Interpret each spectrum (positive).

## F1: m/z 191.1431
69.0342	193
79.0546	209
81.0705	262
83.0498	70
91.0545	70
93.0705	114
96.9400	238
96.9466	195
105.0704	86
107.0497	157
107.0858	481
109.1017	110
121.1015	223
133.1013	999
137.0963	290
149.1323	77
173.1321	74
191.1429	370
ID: Assigned ions: 137.0963 C9H13O+, 133.1013 C10H13+, 107.0858 C8H11+, 81.0705 C6H9+. Ion formula C13H19O+; adduct and structure open.

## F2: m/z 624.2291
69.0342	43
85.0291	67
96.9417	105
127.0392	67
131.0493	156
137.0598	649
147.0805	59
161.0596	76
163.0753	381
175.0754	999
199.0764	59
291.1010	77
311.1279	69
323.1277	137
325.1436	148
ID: Fragments: 175.0754 C11H11O2+, 163.0753 C10H11O2+, 137.0598 C8H9O2+, 131.0493 C9H7O+. C29H38NO14+; most likely C29H34O14 as [M+NH4]+. No structure assigned.

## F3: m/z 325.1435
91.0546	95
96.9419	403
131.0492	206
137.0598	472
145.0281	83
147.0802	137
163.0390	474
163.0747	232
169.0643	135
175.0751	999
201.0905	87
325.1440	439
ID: Assigned ions: 175.0751 C11H11O2+, 163.0747 C10H11O2+, 163.0390 C9H7O3+, 147.0802 C10H11O+, 137.0598 C8H9O2+, 131.0492 C9H7O+. Ion formula C20H21O4+; adduct and structure open.

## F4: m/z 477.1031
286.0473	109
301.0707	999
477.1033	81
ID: Ion formula C22H21O12+; adduct and structure open. Class: Flavonoids.
Ranked candidates for C22H20O12 [M+H]+: Diosmetin 7-glucuronide, COc1ccc(-c2cc(=O)c3c(O)cc(OC4OC(C(=O)O)C(O)C(O)C4O)cc3o2)cc1O: 0.30 | COc1cccc(O)c1-c1cc(=O)c2c(O)cc(OC3OC(C(=O)O)C(O)C(O)C3O)cc2o1: 0.17 | Chrysoeriol glucuronide, COc1cc(-c2cc(=O)c3c(O)cc(OC4OC(C(=O)O)C(O)C(O)C4O)cc3o2)ccc1O: 0.07 | COc1ccc(-c2cc(=O)c3c(O)cc(O)cc3o2)cc1OC1OC(C(=O)O)C(O)C(O)C1O: 0.05 | Cc1cc(O)ccc1-c1cc(=O)c2c(O)c(O)c(OC3OC(C(=O)O)C(O)C(O)C3O)cc2o1: 0.04 | other: 0.37

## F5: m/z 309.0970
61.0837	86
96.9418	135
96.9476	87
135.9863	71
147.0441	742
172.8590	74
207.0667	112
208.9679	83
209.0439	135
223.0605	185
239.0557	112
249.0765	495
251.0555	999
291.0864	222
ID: Ion formula C15H17O7+; adduct and structure open.

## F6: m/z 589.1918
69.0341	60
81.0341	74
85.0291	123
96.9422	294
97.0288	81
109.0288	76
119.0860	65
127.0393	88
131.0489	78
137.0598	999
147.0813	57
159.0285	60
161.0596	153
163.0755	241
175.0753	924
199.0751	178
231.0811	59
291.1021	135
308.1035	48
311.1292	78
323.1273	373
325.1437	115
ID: Main product ions: 323.1273 C20H19O4+, 175.0753 C11H11O2+, 163.0755 C10H11O2+, 137.0598 C8H9O2+. Ion formula C29H33O13+; adduct and structure open.

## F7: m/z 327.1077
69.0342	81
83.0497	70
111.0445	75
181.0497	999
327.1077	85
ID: Peaks explained: 181.0497 C9H9O4+, 111.0445 C6H7O2+, 83.0497 C5H7O+, 69.0342 C4H5O+. Ion formula C15H19O8+; adduct and structure open.
Ranked candidates: 2,3,4,5,6-pentahydroxyhexyl 4-hydroxy-3,5-dimethoxybenzoate, COc1cc(C(=O)OCC(O)C(O)C(O)C(O)CO)cc(OC)c1O as [M+H-2H2O]+: 0.11 | COc1cc(C(=O)OCC2OC(O)CC(O)C2O)cc(OC)c1O as [M+H-H2O]+ (in silico): 0.04 | other: 0.85

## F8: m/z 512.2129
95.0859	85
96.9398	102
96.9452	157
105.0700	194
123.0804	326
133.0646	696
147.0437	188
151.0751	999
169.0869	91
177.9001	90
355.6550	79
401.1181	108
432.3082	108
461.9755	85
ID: Peaks explained: 151.0751 C9H11O2+, 133.0646 C9H9O+, 123.0804 C8H11O+. C24H34NO11+; most likely C24H30O11 as [M+NH4]+. No structure assigned.

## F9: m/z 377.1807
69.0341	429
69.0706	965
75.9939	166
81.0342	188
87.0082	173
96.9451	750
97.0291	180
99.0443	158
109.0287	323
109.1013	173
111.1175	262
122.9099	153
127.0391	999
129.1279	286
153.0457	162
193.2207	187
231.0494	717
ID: Assigned ions: 231.0494 C9H11O7+, 127.0391 C6H7O3+, 69.0706 C5H9+. Ion formula C17H29O9+; adduct and structure open.

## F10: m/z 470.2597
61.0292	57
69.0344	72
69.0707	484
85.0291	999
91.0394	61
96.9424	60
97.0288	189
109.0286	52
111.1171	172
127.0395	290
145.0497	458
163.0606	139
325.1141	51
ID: Fragment formulas: 145.0497 C6H9O4+, 85.0291 C4H5O2+, 69.0707 C5H9+. C20H40NO11+; most likely C20H36O11 as [M+NH4]+. No structure assigned. Class: Fatty Acyls.

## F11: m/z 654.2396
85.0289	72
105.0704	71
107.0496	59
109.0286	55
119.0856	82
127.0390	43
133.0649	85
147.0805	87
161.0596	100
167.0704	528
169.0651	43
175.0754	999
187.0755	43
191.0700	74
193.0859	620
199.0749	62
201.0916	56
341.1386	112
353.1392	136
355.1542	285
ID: Fragments: 193.0859 C11H13O3+, 175.0754 C11H11O2+, 167.0704 C9H11O3+. C30H40NO15+; most likely C30H36O15 as [M+NH4]+. No structure assigned.

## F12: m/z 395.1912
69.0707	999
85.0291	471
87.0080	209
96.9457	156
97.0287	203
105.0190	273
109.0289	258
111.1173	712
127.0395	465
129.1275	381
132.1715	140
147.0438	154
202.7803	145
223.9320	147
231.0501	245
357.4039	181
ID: Fragment formulas: 129.1275 C8H17O+, 127.0395 C6H7O3+, 111.1173 C8H15+, 105.0190 C3H5O4+, 85.0291 C4H5O2+, 69.0707 C5H9+. C17H31O10+; most likely C17H30O10 as [M+H]+. No structure assigned.
